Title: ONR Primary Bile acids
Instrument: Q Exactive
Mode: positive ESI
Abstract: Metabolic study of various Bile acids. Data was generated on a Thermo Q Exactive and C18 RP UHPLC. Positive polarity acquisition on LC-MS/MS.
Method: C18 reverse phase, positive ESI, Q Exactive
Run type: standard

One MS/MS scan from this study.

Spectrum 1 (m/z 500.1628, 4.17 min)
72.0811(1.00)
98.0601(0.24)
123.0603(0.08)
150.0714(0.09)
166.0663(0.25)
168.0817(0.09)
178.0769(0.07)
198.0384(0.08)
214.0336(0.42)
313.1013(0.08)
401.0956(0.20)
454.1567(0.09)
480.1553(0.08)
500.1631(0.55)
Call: Putatively PFI-2 (C23H25F4N3O3S, [M+H]+): O=C(C(Cc1cccc(C(F)(F)F)c1)NS(=O)(=O)c1cc(F)c2c(c1)CCNC2)N1CCCC1. Compound class: Organic acids and derivatives / Carboxylic acids and derivatives.
Fragment ions: 500.1631: C23H26F4N3O3S+ (precursor) | 454.1567: C22H24F4N3OS+ (loss of CH2O2) | 313.1013: C14H18FN2O3S+ | 198.0384: C9H9FNOS+ | 178.0769: C9H9FN3+ | 166.0663: C9H9FNO+ | 98.0601: C5H8NO+ from *C(=O)N1CCCC1 | 72.0811: C4H10N+ from *N1CCCC1
